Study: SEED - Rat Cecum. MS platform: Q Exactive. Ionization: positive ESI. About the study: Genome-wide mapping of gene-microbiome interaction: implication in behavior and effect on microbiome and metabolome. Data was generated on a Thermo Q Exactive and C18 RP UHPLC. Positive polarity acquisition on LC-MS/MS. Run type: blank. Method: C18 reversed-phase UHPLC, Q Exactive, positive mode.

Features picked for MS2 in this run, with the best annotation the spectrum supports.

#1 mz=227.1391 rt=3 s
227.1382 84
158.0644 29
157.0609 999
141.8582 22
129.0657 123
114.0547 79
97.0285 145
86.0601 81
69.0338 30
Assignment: Likely formula C11H18N2O3 ([M+H]+, ion C11H19N2O3+). Likely class: Azolidines. Confidence 1.00.
Peak formulas, by exact mass: 227.1382 C11H19N2O3+ (precursor); 157.0609 C6H9N2O3+ (C5H10 lost); 129.0657 C5H9N2O2+ (C6H10O lost); 114.0547 C5H8NO2+; 97.0285 C5H5O2+; 86.0601 C4H8NO+
Ranked candidates for C11H18N2O3 [M+H]+: pentobarbital, CCCC(C)C1(CC)C(=O)NC(=O)NC1=O (0.30); 5-ethyl-5-pentan-3-yl-1,3-diazinane-2,4,6-trione, CCC(CC)C1(CC)C(=O)NC(=O)NC1=O (0.07); Amobarbital, CCC1(CCC(C)C)C(=O)N=C(O)NC1=O (0.04); 5-ethyl-5-(2-methylbutan-2-yl)-1,3-diazinane-2,4,6-trione, CCC(C)(C)C1(CC)C(=O)NC(=O)NC1=O (0.03); other (0.56)

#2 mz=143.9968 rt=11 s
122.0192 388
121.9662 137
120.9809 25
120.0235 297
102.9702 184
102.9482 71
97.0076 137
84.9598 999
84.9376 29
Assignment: No annotation.

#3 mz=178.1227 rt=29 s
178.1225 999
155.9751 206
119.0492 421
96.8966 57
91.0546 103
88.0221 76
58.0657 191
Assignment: The ion is C11H16NO+. Confidence 1.00.
Peak formulas, by exact mass: 178.1225 C11H16NO+ (precursor); 119.0492 C8H7O+ (C3H9N lost); 91.0546 C7H7+ (C4H9NO lost); 58.0657 C3H8N+
Ranked candidates for C11H16NO [M]+: trimethyl(phenacyl)azanium, C[N+](C)(C)CC(=O)c1ccccc1 (0.23); (3-formylphenyl)methyl-trimethylazanium, C[N+](C)(C)Cc1cccc(C=O)c1 (0.18); (2-formylphenyl)methyl-trimethylazanium, C[N+](C)(C)Cc1ccccc1C=O (0.17); (4-formylphenyl)methyl-trimethylazanium, C[N+](C)(C)Cc1ccc(C=O)cc1 (0.04); other (0.38)

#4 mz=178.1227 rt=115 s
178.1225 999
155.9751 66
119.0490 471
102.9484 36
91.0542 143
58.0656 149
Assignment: The ion is C11H16NO+. Confidence 1.00.
Peak formulas, by exact mass: 178.1225 C11H16NO+ (precursor); 119.0490 C8H7O+ (C3H9N lost); 91.0542 C7H7+ (C4H9NO lost); 58.0656 C3H8N+
Ranked candidates for C11H16NO [M]+: (3-formylphenyl)methyl-trimethylazanium, C[N+](C)(C)Cc1cccc(C=O)c1 (0.18); (2-formylphenyl)methyl-trimethylazanium, C[N+](C)(C)Cc1ccccc1C=O (0.18); trimethyl(phenacyl)azanium, C[N+](C)(C)CC(=O)c1ccccc1 (0.16); (4-formylphenyl)methyl-trimethylazanium, C[N+](C)(C)Cc1ccc(C=O)cc1 (0.04); other (0.44)

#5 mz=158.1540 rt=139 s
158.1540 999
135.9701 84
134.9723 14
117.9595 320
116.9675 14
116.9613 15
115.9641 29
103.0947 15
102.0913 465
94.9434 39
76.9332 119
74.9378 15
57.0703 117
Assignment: Likely formula C9H19NO ([M+H]+, ion C9H20NO+). Confidence 0.91.
Peak formulas, by exact mass: 158.1540 C9H20NO+ (precursor); 102.0913 C5H12NO+ (C4H8 lost); 57.0703 C4H9+

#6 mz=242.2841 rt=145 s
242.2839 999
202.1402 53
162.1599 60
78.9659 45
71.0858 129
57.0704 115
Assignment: The ion is C16H36N+. Likely class: Organonitrogen compounds. Confidence 1.00.
Peak formulas, by exact mass: 242.2839 C16H36N+ (precursor); 71.0858 C5H11+; 57.0704 C4H9+

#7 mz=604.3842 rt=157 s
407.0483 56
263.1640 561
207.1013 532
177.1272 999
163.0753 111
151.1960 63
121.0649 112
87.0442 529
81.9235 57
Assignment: [M+NH4]+ of C34H50O8: Cc1cc(CCC(=O)OCCOCCOCCOC(=O)CCc2cc(C)c(O)c(C(C)(C)C)c2)cc(C(C)(C)C)c1O, or an isomer much like it. Likely class: Benzene and substituted derivatives. Confidence 0.93.
Peak formulas, by exact mass: 263.1640 C16H23O3+; 207.1013 C12H15O3+; 177.1272 C12H17O+; 163.0753 C10H11O2+; 121.0649 C8H9O+; 87.0442 C4H7O2+
Ranked candidates for C34H50O8 [M+NH4]+: Cc1cc(CCC(=O)OCCOCCOCCOC(=O)CCc2cc(C)c(O)c(C(C)(C)C)c2)cc(C(C)(C)C)c1O (0.42); other (0.58)

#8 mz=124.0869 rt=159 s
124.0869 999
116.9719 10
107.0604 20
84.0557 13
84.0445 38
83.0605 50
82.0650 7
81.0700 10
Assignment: The ion is C6H10N3+. Likely class: Diazines. Confidence 1.00.
Peak formulas, by exact mass: 124.0869 C6H10N3+ (precursor); 107.0604 C6H7N2+ (NH3 lost); 84.0557 C3H6N3+ (C3H4 lost); 83.0605 C4H7N2+ (C2H3N lost); 82.0650 C5H8N+ (CH2N2 lost)

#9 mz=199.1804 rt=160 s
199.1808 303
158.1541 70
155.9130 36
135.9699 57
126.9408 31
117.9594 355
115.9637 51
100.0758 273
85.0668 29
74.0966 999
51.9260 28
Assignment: Likely formula C11H22N2O ([M+H]+, ion C11H23N2O+). Likely class: Organic carbonic acids and derivatives. Confidence 0.99.
Peak formulas, by exact mass: 199.1808 C11H23N2O+ (precursor); 158.1541 C9H20NO+ (C2H3N lost); 100.0758 C5H10NO+ (C6H13N lost); 74.0966 C4H12N+
Ranked candidates for C11H22N2O [M+H]+: 3-cyclohexyl-1,1-diethylurea, CCN(CC)C(=O)NC1CCCCC1 (0.19); other (0.81)

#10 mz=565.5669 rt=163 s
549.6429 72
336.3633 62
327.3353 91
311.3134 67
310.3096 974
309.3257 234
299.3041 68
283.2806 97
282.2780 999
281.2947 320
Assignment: Likely formula C36H72N2O2 ([M+H]+, ion C36H73N2O2+). Likely class: Fatty Acyls. Confidence 0.99.
Peak formulas, by exact mass: 336.3633 C23H46N+; 310.3096 C20H40NO+; 309.3257 C20H41N2+; 282.2780 C18H36NO+; 281.2947 C18H37N2+
Ranked candidates for C36H72N2O2 [M+H]+: N-[2-(hexadecanoylamino)ethyl]octadecanamide, CCCCCCCCCCCCCCCCCC(=O)NCCNC(=O)CCCCCCCCCCCCCCC (0.56); other (0.44)

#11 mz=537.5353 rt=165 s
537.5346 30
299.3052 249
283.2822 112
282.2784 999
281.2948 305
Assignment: Likely formula C34H68N2O2 ([M+H]+, ion C34H69N2O2+). Likely class: Fatty Acyls. Confidence 1.00.
Peak formulas, by exact mass: 537.5346 C34H69N2O2+ (precursor); 299.3052 C18H39N2O+; 282.2784 C18H36NO+; 281.2948 C18H37N2+
Ranked candidates for C34H68N2O2 [M+H]+: N-[2-(hexadecanoylamino)ethyl]hexadecanamide, CCCCCCCCCCCCCCCC(=O)NCCNC(=O)CCCCCCCCCCCCCCC (0.58); other (0.42)

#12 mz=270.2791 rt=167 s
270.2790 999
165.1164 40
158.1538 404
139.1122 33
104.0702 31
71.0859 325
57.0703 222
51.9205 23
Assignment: Likely formula C17H35NO ([M+H]+, ion C17H36NO+). Confidence 0.97.
Peak formulas, by exact mass: 270.2790 C17H36NO+ (precursor); 158.1538 C9H20NO+; 139.1122 C9H15O+; 71.0859 C5H11+; 57.0703 C4H9+
Ranked candidates for C17H35NO [M+H]+: N,N-bis(2-ethylhexyl)formamide, CCCCC(CC)CN(C=O)CC(CC)CCCC (0.15); N,N-dioctylformamide, CCCCCCCCN(C=O)CCCCCCCC (0.06); N-octylnonanamide, CCCCCCCCNC(=O)CCCCCCCC (0.04); other (0.75)

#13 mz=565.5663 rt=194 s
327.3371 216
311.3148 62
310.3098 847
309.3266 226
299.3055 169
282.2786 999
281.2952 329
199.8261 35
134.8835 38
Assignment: Likely formula C36H72N2O2 ([M+H]+, ion C36H73N2O2+). Likely class: Fatty Acyls. Confidence 0.99.
Peak formulas, by exact mass: 327.3371 C20H43N2O+; 310.3098 C20H40NO+; 309.3266 C20H41N2+; 299.3055 C18H39N2O+; 282.2786 C18H36NO+; 281.2952 C18H37N2+
Ranked candidates for C36H72N2O2 [M+H]+: N-[2-(hexadecanoylamino)ethyl]octadecanamide, CCCCCCCCCCCCCCCCCC(=O)NCCNC(=O)CCCCCCCCCCCCCCC (0.56); other (0.44)

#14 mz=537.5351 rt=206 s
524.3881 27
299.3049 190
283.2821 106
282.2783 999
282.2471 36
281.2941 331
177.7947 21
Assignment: Likely formula C34H68N2O2 ([M+H]+, ion C34H69N2O2+). Likely class: Fatty Acyls. Confidence 1.00.
Peak formulas, by exact mass: 299.3049 C18H39N2O+; 282.2783 C18H36NO+; 281.2941 C18H37N2+
Ranked candidates for C34H68N2O2 [M+H]+: N-[2-(hexadecanoylamino)ethyl]hexadecanamide, CCCCCCCCCCCCCCCC(=O)NCCNC(=O)CCCCCCCCCCCCCCC (0.58); other (0.42)

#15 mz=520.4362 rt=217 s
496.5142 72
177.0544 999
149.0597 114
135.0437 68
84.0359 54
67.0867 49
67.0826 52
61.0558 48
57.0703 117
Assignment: Likely formula C32H54O4 ([M+NH4]+, ion C32H58NO4+). Confidence 0.96.
Peak formulas, by exact mass: 177.0544 C10H9O3+; 149.0597 C9H9O2+; 135.0437 C8H7O2+; 57.0703 C4H9+

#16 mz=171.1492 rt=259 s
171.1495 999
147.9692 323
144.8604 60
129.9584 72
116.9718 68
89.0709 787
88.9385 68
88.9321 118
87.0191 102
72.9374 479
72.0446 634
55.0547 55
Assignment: Likely formula C9H18N2O ([M+H]+, ion C9H19N2O+). Confidence 0.95.
Peak formulas, by exact mass: 171.1495 C9H19N2O+ (precursor); 89.0709 C3H9N2O+ (C6H10 lost); 72.0446 C3H6NO+ (C6H13N lost); 55.0547 C4H7+
Ranked candidates for C9H18N2O [M+H]+: 3-Cyclohexyl-1,1-dimethylurea, CN(C)C(=O)NC1CCCCC1 (0.45); other (0.55)

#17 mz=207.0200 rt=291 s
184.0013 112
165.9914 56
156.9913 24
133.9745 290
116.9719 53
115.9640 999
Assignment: Unassigned.

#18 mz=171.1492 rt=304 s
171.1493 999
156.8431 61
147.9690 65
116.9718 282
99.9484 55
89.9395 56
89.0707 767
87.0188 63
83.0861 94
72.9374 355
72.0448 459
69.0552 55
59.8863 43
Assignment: Likely formula C9H18N2O ([M+H]+, ion C9H19N2O+). Confidence 0.96.
Peak formulas, by exact mass: 171.1493 C9H19N2O+ (precursor); 89.0707 C3H9N2O+ (C6H10 lost); 83.0861 C6H11+ (C3H8N2O lost); 72.0448 C3H6NO+ (C6H13N lost)
Ranked candidates for C9H18N2O [M+H]+: 3-Cyclohexyl-1,1-dimethylurea, CN(C)C(=O)NC1CCCCC1 (0.45); other (0.55)

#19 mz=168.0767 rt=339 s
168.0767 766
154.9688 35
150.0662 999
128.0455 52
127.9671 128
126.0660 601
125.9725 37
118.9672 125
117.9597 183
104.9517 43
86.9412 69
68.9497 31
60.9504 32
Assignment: Likely formula C7H9N3O2 ([M+H]+, ion C7H10N3O2+). Confidence 0.94.
Peak formulas, by exact mass: 168.0767 C7H10N3O2+ (precursor); 150.0662 C7H8N3O+ (H2O lost); 128.0455 C4H6N3O2+ (C3H4 lost); 126.0660 C5H8N3O+ (C2H2O lost)
Ranked candidates for C7H9N3O2 [M+H]+: N-(6-methoxypyrimidin-4-yl)acetamide, COc1cc(NC(C)=O)ncn1 (0.16); other (0.84)

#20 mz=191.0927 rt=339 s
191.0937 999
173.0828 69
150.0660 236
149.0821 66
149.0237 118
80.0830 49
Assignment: The ion is C9H11N4O+. Confidence 0.99.
Peak formulas, by exact mass: 191.0937 C9H11N4O+ (precursor); 173.0828 C9H9N4+ (H2O lost); 150.0660 C7H8N3O+ (C2H3N lost); 149.0821 C7H9N4+ (C2H2O lost)

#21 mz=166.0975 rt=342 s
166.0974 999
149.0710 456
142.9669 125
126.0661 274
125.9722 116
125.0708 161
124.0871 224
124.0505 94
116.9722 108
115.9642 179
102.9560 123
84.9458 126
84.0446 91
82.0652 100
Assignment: The ion is C8H12N3O+. Confidence 0.93.
Peak formulas, by exact mass: 166.0974 C8H12N3O+ (precursor); 149.0710 C8H9N2O+ (NH3 lost); 126.0661 C5H8N3O+ (C3H4 lost); 125.0708 C6H9N2O+ (C2H3N lost); 124.0871 C6H10N3+ (C2H2O lost); 124.0505 C5H6N3O+ (C3H6 lost); 84.0446 C4H6NO+ (C4H6N2 lost); 82.0652 C5H8N+ (C3H4N2O lost)

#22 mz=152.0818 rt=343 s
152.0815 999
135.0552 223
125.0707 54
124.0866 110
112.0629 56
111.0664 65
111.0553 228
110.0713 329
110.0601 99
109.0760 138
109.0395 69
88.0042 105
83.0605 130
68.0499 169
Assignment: The ion is C7H10N3O+. Confidence 1.00.
Peak formulas, by exact mass: 152.0815 C7H10N3O+ (precursor); 135.0552 C7H7N2O+ (NH3 lost); 125.0707 C6H9N2O+ (HCN lost); 124.0866 C6H10N3+ (CO lost); 111.0553 C5H7N2O+ (C2H3N lost); 110.0713 C5H8N3+ (C2H2O lost); 110.0601 C6H8NO+ (CH2N2 lost); 109.0760 C6H9N2+ (HNCO lost); 109.0395 C5H5N2O+ (C2H5N lost); 83.0605 C4H7N2+ (C3H3NO lost); 68.0499 C4H6N+ (C3H4N2O lost)

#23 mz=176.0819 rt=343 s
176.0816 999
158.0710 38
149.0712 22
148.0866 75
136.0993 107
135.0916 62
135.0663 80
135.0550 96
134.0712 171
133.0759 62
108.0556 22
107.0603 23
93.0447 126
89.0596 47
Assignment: The ion is C9H10N3O+. Confidence 0.99.
Peak formulas, by exact mass: 176.0816 C9H10N3O+ (precursor); 158.0710 C9H8N3+ (H2O lost); 149.0712 C8H9N2O+ (HCN lost); 148.0866 C8H10N3+ (CO lost); 135.0550 C7H7N2O+ (C2H3N lost); 134.0712 C7H8N3+ (C2H2O lost); 133.0759 C8H9N2+ (HNCO lost); 108.0556 C5H6N3+ (C4H4O lost); 107.0603 C6H7N2+ (C3H3NO lost); 93.0447 C5H5N2+ (C4H5NO lost)

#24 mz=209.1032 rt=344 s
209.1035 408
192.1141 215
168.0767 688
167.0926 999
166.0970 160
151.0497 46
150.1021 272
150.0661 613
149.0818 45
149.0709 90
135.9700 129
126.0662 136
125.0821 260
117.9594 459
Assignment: The ion is C9H13N4O2+. Confidence 0.99.
Peak formulas, by exact mass: 209.1035 C9H13N4O2+ (precursor); 168.0767 C7H10N3O2+ (C2H3N lost); 167.0926 C7H11N4O+ (C2H2O lost); 166.0970 C8H12N3O+ (HNCO lost); 151.0497 C7H7N2O2+ (C2H6N2 lost); 150.1021 C8H12N3+ (CHNO2 lost); 150.0661 C7H8N3O+ (C2H5NO lost); 149.0818 C7H9N4+ (C2H4O2 lost); 149.0709 C8H9N2O+ (CH4N2O lost); 126.0662 C5H8N3O+ (C4H5NO lost); 125.0821 C5H9N4+ (C4H4O2 lost)

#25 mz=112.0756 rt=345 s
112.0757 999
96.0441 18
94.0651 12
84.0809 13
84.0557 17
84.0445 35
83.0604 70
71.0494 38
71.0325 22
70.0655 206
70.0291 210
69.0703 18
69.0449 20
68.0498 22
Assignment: Likely formula C6H9NO ([M+H]+, ion C6H10NO+). Confidence 0.96.
Peak formulas, by exact mass: 112.0757 C6H10NO+ (precursor); 96.0441 C5H6NO+ (CH4 lost); 94.0651 C6H8N+ (H2O lost); 84.0809 C5H10N+ (CO lost); 84.0445 C4H6NO+ (C2H4 lost); 71.0494 C4H7O+ (C2H3N lost); 70.0655 C4H8N+ (C2H2O lost); 70.0291 C3H4NO+ (C3H6 lost); 69.0703 C5H9+ (HNCO lost); 68.0498 C4H6N+ (C2H4O lost)
Ranked candidates for C6H9NO [M+H]+: N-Vinyl-2-pyrrolidone, C=CN1CCCC1=O (0.08); 2-methyl-3,5-dihydro-2H-pyridin-4-one, CC1CC(=O)CC=N1 (0.05); Cc1nc(C)c(C)o1 (0.04); 4-[(E)-prop-1-enyl]azetidin-2-one, CC=CC1CC(=O)N1 (0.03); other (0.80)

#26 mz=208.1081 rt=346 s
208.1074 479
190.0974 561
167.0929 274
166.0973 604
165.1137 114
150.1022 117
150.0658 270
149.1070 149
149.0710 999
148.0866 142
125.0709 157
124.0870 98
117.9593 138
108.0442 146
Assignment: Likely formula C10H13N3O2 ([M+H]+, ion C10H14N3O2+). Confidence 0.82.
Peak formulas, by exact mass: 208.1074 C10H14N3O2+ (precursor); 190.0974 C10H12N3O+ (H2O lost); 166.0973 C8H12N3O+ (C2H2O lost); 150.1022 C8H12N3+ (C2H2O2 lost); 150.0658 C7H8N3O+ (C3H6O lost); 149.1070 C9H13N2+ (CHNO2 lost); 149.0710 C8H9N2O+ (C2H5NO lost); 148.0866 C8H10N3+ (C2H4O2 lost); 125.0709 C6H9N2O+ (C4H5NO lost); 124.0870 C6H10N3+ (C4H4O2 lost); 108.0442 C6H6NO+

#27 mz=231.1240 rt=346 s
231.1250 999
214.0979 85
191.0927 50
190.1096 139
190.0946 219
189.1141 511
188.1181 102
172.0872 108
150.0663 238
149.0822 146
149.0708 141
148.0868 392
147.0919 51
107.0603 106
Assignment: The ion is C12H15N4O+. Confidence 0.99.
Peak formulas, by exact mass: 231.1250 C12H15N4O+ (precursor); 214.0979 C12H12N3O+ (NH3 lost); 191.0927 C9H11N4O+ (C3H4 lost); 190.1096 C11H14N2O+•; 189.1141 C10H13N4+ (C2H2O lost); 188.1181 C11H14N3+ (HNCO lost); 172.0872 C10H10N3+ (C2H5NO lost); 150.0663 C7H8N3O+ (C5H7N lost); 149.0822 C7H9N4+ (C5H6O lost); 149.0708 C8H9N2O+ (C4H6N2 lost); 148.0868 C8H10N3+ (C4H5NO lost); 147.0919 C9H11N2+ (C3H4N2O lost); 107.0603 C6H7N2+

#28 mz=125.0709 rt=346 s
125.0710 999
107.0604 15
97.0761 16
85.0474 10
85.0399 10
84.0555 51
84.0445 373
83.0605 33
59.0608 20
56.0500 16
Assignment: The ion is C6H9N2O+. Likely class: Diazines. Confidence 1.00.
Peak formulas, by exact mass: 125.0710 C6H9N2O+ (precursor); 107.0604 C6H7N2+ (H2O lost); 97.0761 C5H9N2+ (CO lost); 84.0445 C4H6NO+ (C2H3N lost); 83.0605 C4H7N2+ (C2H2O lost); 59.0608 C2H7N2+ (C4H2O lost); 56.0500 C3H6N+ (C3H3NO lost)

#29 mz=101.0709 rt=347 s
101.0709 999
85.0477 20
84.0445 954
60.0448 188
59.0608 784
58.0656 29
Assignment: Likely formula C4H8N2O ([M+H]+, ion C4H9N2O+). Likely class: Carboxylic acids and derivatives. Confidence 0.91.
Peak formulas, by exact mass: 101.0709 C4H9N2O+ (precursor); 84.0445 C4H6NO+ (NH3 lost); 60.0448 C2H6NO+ (C2H3N lost); 59.0608 C2H7N2+ (C2H2O lost)

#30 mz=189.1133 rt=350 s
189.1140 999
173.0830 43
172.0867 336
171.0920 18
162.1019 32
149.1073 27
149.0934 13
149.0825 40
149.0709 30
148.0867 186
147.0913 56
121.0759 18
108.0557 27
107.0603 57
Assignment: The ion is C10H13N4+. Confidence 1.00.
Peak formulas, by exact mass: 189.1140 C10H13N4+ (precursor); 173.0830 C9H9N4+ (CH4 lost); 172.0867 C10H10N3+ (NH3 lost); 162.1019 C9H12N3+ (HCN lost); 149.1073 C9H13N2+ (CN2 lost); 149.0825 C7H9N4+ (C3H4 lost); 148.0867 C8H10N3+ (C2H3N lost); 147.0913 C9H11N2+ (CH2N2 lost); 121.0759 C7H9N2+ (C3H4N2 lost); 108.0557 C5H6N3+ (C5H7N lost); 107.0603 C6H7N2+ (C4H6N2 lost)

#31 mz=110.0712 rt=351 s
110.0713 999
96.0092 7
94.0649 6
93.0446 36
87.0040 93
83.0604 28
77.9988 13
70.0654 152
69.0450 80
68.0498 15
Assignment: The ion is C5H8N3+. Confidence 1.00.
Peak formulas, by exact mass: 110.0713 C5H8N3+ (precursor); 93.0446 C5H5N2+ (NH3 lost); 83.0604 C4H7N2+ (HCN lost); 70.0654 C4H8N+ (CN2 lost); 69.0450 C3H5N2+ (C2H3N lost); 68.0498 C4H6N+ (CH2N2 lost)

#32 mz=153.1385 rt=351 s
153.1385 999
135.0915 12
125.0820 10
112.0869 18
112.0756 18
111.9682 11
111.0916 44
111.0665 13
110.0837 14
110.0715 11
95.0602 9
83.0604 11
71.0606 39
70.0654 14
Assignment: The ion is C9H17N2+. Confidence 0.98.
Peak formulas, by exact mass: 153.1385 C9H17N2+ (precursor); 111.0916 C6H11N2+ (C3H6 lost); 95.0602 C5H7N2+ (C4H10 lost); 83.0604 C4H7N2+ (C5H10 lost); 71.0606 C3H7N2+ (C6H10 lost); 70.0654 C4H8N+ (C5H9N lost)

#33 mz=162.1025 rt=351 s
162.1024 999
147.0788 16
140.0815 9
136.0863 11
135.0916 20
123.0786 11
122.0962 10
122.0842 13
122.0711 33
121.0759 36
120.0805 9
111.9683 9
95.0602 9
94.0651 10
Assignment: The ion is C9H12N3+. Confidence 1.00.
Peak formulas, by exact mass: 162.1024 C9H12N3+ (precursor); 147.0788 C8H9N3+•; 136.0863 C7H10N3+ (C2H2 lost); 135.0916 C8H11N2+ (HCN lost); 123.0786 C6H9N3+•; 122.0962 C8H12N+ (CN2 lost); 122.0842 C7H10N2+•; 122.0711 C6H8N3+ (C3H4 lost); 121.0759 C7H9N2+ (C2H3N lost); 120.0805 C8H10N+ (CH2N2 lost); 95.0602 C5H7N2+ (C4H5N lost); 94.0651 C6H8N+ (C3H4N2 lost)
